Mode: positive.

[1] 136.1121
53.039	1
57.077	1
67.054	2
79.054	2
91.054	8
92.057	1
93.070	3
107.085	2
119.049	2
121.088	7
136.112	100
The ion is C9H14N+. Retention 3.2 min.
Fragment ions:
- m/z 53.039 C4H5+ (loss of C5H9N)
- m/z 67.054 C5H7+ (loss of C4H7N)
- m/z 79.054 C6H7+ (loss of C3H7N)
- m/z 91.054 C7H7+ (loss of C2H7N)
- m/z 93.070 C7H9+ (loss of C2H5N)
- m/z 107.085 C8H11+ (loss of CH3N)
- m/z 121.088 C8H11N+•
- m/z 136.112 C9H14N+ precursor

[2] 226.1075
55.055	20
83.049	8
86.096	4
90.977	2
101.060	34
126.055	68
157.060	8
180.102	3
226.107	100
Best ion formula, uncertain: C11H16NO4+. Retention 1.2 min.
Candidates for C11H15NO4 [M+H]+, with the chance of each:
- 5-(3-hydroxy-2-methyl-4-oxo-1-pyridinyl)pentanoic acid, Cc1c(O)c(=O)ccn1CCCCC(=O)O (0.35)
- other (0.65)
Fragment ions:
- m/z 55.055 C4H7+ (loss of C7H9NO4)
- m/z 83.049 C5H7O+ (loss of C6H9NO3)
- m/z 86.096 C5H12N+ (loss of C6H4O4)
- m/z 101.060 C5H9O2+ (loss of C6H7NO2)
- m/z 126.055 C6H8NO2+ (loss of C5H8O2)
- m/z 180.102 C10H14NO2+ (loss of CH2O2)
- m/z 226.107 C11H16NO4+ precursor

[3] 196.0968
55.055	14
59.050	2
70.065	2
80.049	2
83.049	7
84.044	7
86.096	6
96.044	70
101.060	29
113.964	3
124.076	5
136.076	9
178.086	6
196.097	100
The ion is C10H14NO3+. Retention 0.6 min.
Candidates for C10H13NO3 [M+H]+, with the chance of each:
- 5-(4-oxo-1-pyridinyl)pentanoic acid, O=C(O)CCCCn1ccc(=O)cc1 (0.14)
- O=C([O-])CCCC[n+]1cccc(O)c1 (in silico) (0.04)
- other (0.82)
Fragment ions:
- m/z 55.055 C4H7+ (loss of C6H7NO3)
- m/z 83.049 C5H7O+ (loss of C5H7NO2)
- m/z 84.044 C4H6NO+ (loss of C6H8O2)
- m/z 96.044 C5H6NO+ (loss of C5H8O2)
- m/z 101.060 C5H9O2+ (loss of C5H5NO)
- m/z 124.076 C7H10NO+ (loss of C3H4O2)
- m/z 136.076 C8H10NO+ (loss of C2H4O2)
- m/z 178.086 C10H12NO2+ (loss of H2O)
- m/z 196.097 C10H14NO3+ precursor

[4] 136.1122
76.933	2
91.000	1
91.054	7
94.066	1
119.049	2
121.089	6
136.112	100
The ion is C9H14N+. Retention 2.1 min.
Fragment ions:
- m/z 91.054 C7H7+ (loss of C2H7N)
- m/z 94.066 C6H8N+ (loss of C3H6)
- m/z 121.089 C8H11N+•
- m/z 136.112 C9H14N+ precursor

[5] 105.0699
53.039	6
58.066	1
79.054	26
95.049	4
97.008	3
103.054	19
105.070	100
The ion is C8H9+. Retention 0.8 min.
Fragment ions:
- m/z 53.039 C4H5+ (loss of C4H4)
- m/z 79.054 C6H7+ (loss of C2H2)
- m/z 105.070 C8H9+ precursor

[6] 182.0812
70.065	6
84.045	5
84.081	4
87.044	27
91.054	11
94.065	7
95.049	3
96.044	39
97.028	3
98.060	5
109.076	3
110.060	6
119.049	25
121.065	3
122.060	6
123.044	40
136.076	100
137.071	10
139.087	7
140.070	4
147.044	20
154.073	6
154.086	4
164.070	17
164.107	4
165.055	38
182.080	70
C9H11NO3, [M+H]+: Tyrosine or an isomer (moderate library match). NC(Cc1ccc(O)cc1)C(=O)O. Class: Organic acids and derivatives > Carboxylic acids and derivatives. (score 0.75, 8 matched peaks). Retention 0.5 min.
Fragment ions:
- m/z 91.054 C7H7+ (loss of C2H5NO3)
- m/z 95.049 C6H7O+ (loss of C3H5NO2)
- m/z 119.049 C8H7O+ (loss of CH5NO2)
- m/z 121.065 C8H9O+ (loss of CH3NO2)
- m/z 123.044 C7H7O2+ (loss of C2H5NO)
- m/z 136.076 C8H10NO+ (loss of CH2O2)
- m/z 147.044 C9H7O2+ (loss of H2O + NH3)
- m/z 165.055 C9H9O3+ (loss of NH3)
- m/z 182.080 C9H12NO3+ precursor

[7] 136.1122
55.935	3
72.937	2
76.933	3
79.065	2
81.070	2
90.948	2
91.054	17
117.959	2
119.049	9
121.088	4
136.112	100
The ion is C9H14N+. Retention 1.0 min.
Fragment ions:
- m/z 81.070 C6H9+ (loss of C3H5N)
- m/z 91.054 C7H7+ (loss of C2H7N)
- m/z 121.088 C8H11N+•
- m/z 136.112 C9H14N+ precursor

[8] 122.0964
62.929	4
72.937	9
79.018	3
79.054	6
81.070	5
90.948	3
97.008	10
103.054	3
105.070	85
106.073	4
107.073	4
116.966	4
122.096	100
The ion is C8H12N+. Class: Benzene and substituted derivatives. Retention 3.1 min.
Fragment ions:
- m/z 79.054 C6H7+ (loss of C2H5N)
- m/z 81.070 C6H9+ (loss of C2H3N)
- m/z 105.070 C8H9+ (loss of NH3)
- m/z 122.096 C8H12N+ precursor

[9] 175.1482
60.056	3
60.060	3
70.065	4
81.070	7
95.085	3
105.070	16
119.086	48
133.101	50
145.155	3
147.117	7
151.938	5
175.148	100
The ion is C13H19+. Retention 3.1 min.
Candidates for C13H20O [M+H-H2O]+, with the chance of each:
- 2,5,5-trimethyl-1,3,6,7-tetrahydronaphthalen-2-ol, CC1(O)CC=C2C(=CCCC2(C)C)C1 (0.12)
- CC1=CC2=CC(O)CC(C)(C)C2CC1 (in silico) (0.03)
- other (0.85)
Fragment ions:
- m/z 81.070 C6H9+ (loss of C7H10)
- m/z 95.085 C7H11+ (loss of C6H8)
- m/z 105.070 C8H9+ (loss of C5H10)
- m/z 119.086 C9H11+ (loss of C4H8)
- m/z 133.101 C10H13+ (loss of C3H6)
- m/z 147.117 C11H15+ (loss of C2H4)
- m/z 175.148 C13H19+ precursor

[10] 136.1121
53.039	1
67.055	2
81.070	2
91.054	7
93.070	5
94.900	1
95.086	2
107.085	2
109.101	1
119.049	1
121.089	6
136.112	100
The ion is C9H14N+. Retention 3.3 min.
Fragment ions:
- m/z 53.039 C4H5+ (loss of C5H9N)
- m/z 67.055 C5H7+ (loss of C4H7N)
- m/z 81.070 C6H9+ (loss of C3H5N)
- m/z 91.054 C7H7+ (loss of C2H7N)
- m/z 93.070 C7H9+ (loss of C2H5N)
- m/z 95.086 C7H11+ (loss of C2H3N)
- m/z 107.085 C8H11+ (loss of CH3N)
- m/z 109.101 C8H13+ (loss of HCN)
- m/z 121.089 C8H11N+•
- m/z 136.112 C9H14N+ precursor

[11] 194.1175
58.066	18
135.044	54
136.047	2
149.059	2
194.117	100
Likely formula C11H15NO2 ([M+H]+, ion C11H16NO2+). Retention 0.8 min.
Candidates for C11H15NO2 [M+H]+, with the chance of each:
- 1,3-Benzodioxolylbutanamine, CCC(N)Cc1ccc2c(c1)OCO2 (0.13)
- 3-[[ethyl(methyl)amino]methyl]benzoic acid, CCN(C)Cc1cccc(C(=O)O)c1 (0.06)
- CNC(C)Cc1cccc(C(=O)O)c1 (in silico) (0.03)
- other (0.78)
Fragment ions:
- m/z 58.066 C3H8N+ (loss of C8H8O2)
- m/z 135.044 C8H7O2+ (loss of C3H9N)
- m/z 149.059 C9H9O2+ (loss of C2H7N)
- m/z 194.117 C11H16NO2+ precursor

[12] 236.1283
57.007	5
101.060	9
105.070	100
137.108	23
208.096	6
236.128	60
The ion is C13H18NO3+. Retention 0.8 min.
Fragment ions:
- m/z 101.060 C5H9O2+ (loss of C8H9NO)
- m/z 105.070 C8H9+ (loss of C5H9NO3)
- m/z 208.096 C11H14NO3+ (loss of C2H4)
- m/z 236.128 C13H18NO3+ precursor

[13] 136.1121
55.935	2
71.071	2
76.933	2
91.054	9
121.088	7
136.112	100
The ion is C9H14N+. Retention 1.7 min.
Fragment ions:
- m/z 91.054 C7H7+ (loss of C2H7N)
- m/z 121.088 C8H11N+•
- m/z 136.112 C9H14N+ precursor

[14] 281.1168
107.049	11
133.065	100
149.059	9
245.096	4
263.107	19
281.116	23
The ion is C18H17O3+. Class: Furanoid lignans. Retention 3.6 min.
Fragment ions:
- m/z 107.049 C7H7O+ (loss of C11H10O2)
- m/z 133.065 C9H9O+ (loss of C9H8O2)
- m/z 149.059 C9H9O2+ (loss of C9H8O)
- m/z 245.096 C18H13O+ (loss of 2 H2O)
- m/z 263.107 C18H15O2+ (loss of H2O)
- m/z 281.116 C18H17O3+ precursor

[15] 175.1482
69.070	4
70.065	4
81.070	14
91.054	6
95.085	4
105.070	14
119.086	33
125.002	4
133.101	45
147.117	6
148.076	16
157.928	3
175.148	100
The ion is C13H19+. Retention 2.8 min.
Candidates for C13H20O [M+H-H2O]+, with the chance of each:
- 2,5,5-trimethyl-1,3,6,7-tetrahydronaphthalen-2-ol, CC1(O)CC=C2C(=CCCC2(C)C)C1 (0.12)
- CC1=CC2=CC(O)CC(C)(C)C2CC1 (in silico) (0.03)
- other (0.85)
Fragment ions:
- m/z 69.070 C5H9+ (loss of C8H10)
- m/z 81.070 C6H9+ (loss of C7H10)
- m/z 91.054 C7H7+ (loss of C6H12)
- m/z 95.085 C7H11+ (loss of C6H8)
- m/z 105.070 C8H9+ (loss of C5H10)
- m/z 119.086 C9H11+ (loss of C4H8)
- m/z 133.101 C10H13+ (loss of C3H6)
- m/z 147.117 C11H15+ (loss of C2H4)
- m/z 175.148 C13H19+ precursor

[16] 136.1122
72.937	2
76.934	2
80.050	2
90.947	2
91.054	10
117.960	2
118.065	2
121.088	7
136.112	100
The ion is C9H14N+. Retention 0.9 min.
Fragment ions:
- m/z 80.050 C5H6N+ (loss of C4H8)
- m/z 91.054 C7H7+ (loss of C2H7N)
- m/z 121.088 C8H11N+•
- m/z 136.112 C9H14N+ precursor

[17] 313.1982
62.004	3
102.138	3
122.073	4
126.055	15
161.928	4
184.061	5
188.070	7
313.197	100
No confident match or formula. Retention 2.8 min.

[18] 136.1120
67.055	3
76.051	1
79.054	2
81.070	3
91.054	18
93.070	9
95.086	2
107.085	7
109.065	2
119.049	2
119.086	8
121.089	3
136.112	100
The ion is C9H14N+. Retention 2.8 min.
Fragment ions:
- m/z 67.055 C5H7+ (loss of C4H7N)
- m/z 79.054 C6H7+ (loss of C3H7N)
- m/z 81.070 C6H9+ (loss of C3H5N)
- m/z 91.054 C7H7+ (loss of C2H7N)
- m/z 93.070 C7H9+ (loss of C2H5N)
- m/z 95.086 C7H11+ (loss of C2H3N)
- m/z 107.085 C8H11+ (loss of CH3N)
- m/z 119.086 C9H11+ (loss of NH3)
- m/z 121.089 C8H11N+•
- m/z 136.112 C9H14N+ precursor

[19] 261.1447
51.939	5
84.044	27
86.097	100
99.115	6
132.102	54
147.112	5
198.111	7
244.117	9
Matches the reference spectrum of gamma-Glutamylleucine. Formula C11H20N2O5, ion [M+H]+, structure CC(C)CC(NC(=O)CCC(N)C(=O)O)C(=O)O. No standard was run, so an isomer is possible. Compound class: Carboxylic acids and derivatives. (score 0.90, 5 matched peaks). Retention 0.9 min.
Fragment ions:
- m/z 84.044 C4H6NO+ (loss of C7H15NO4)
- m/z 86.097 C5H12N+ (loss of C6H9NO5)
- m/z 132.102 C6H14NO2+ (loss of C5H7NO3)

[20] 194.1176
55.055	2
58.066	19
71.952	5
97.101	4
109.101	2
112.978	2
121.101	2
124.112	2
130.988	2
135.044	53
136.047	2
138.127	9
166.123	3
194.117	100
The ion is C11H16NO2+. Retention 3.0 min.
Candidates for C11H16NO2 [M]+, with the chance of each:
- (3-carboxyphenyl)methyl-trimethylazanium, C[N+](C)(C)Cc1cccc(C(=O)O)c1 (0.26)
- (4-carboxyphenyl)methyl-trimethylazanium, C[N+](C)(C)Cc1ccc(C(=O)O)cc1 (0.10)
- other (0.64)
Fragment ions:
- m/z 58.066 C3H8N+ (loss of C8H8O2)
- m/z 97.101 C7H13+ (loss of C4H3NO2)
- m/z 135.044 C8H7O2+ (loss of C3H9N)
- m/z 138.127 C9H16N+ (loss of C2O2)
- m/z 166.123 C10H16NO+ (loss of CO)
- m/z 194.117 C11H16NO2+ precursor

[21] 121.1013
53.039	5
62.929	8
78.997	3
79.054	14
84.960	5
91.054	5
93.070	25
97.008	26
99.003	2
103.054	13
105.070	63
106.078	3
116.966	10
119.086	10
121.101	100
The ion is C9H13+. Class: Benzene and substituted derivatives. Retention 2.5 min.
Fragment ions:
- m/z 53.039 C4H5+ (loss of C5H8)
- m/z 79.054 C6H7+ (loss of C3H6)
- m/z 91.054 C7H7+ (loss of C2H6)
- m/z 93.070 C7H9+ (loss of C2H4)
- m/z 105.070 C8H9+ (loss of CH4)
- m/z 121.101 C9H13+ precursor

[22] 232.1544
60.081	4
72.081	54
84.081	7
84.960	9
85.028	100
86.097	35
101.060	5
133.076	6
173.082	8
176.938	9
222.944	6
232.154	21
[M+H]+ of CAR 4:0, C11H21NO4 (rule-based lipid annotation). The spectrum gives chain length, not branching or attachment site. Retention 0.8 min.
Fragment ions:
- m/z 60.081 C3H10N+ (loss of C8H12O4)
- m/z 72.081 C4H10N+ (loss of C7H12O4)
- m/z 84.081 C5H10N+ (loss of C6H12O4)
- m/z 85.028 C4H5O2+ (loss of C7H17NO2)
- m/z 86.097 C5H12N+ (loss of C6H10O4)
- m/z 101.060 C5H9O2+ (loss of C6H13NO2)
- m/z 173.082 C8H13O4+ (loss of C3H9N)
- m/z 232.154 C11H22NO4+ precursor

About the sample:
Sample origin: Rattus norvegicus
Mass spectrometer: Q Exactive
Study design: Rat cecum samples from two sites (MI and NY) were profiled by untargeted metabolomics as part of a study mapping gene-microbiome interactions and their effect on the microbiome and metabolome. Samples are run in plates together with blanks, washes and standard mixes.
Run details: setting: site MI; method: C18 reverse phase, positive mode, Q Exactive; material: cecum; extract: 50% MeOH
Study: CMI - SEED - Cecum Metabolomics
Keywords: rat, cecum, SEED, CMI
Repository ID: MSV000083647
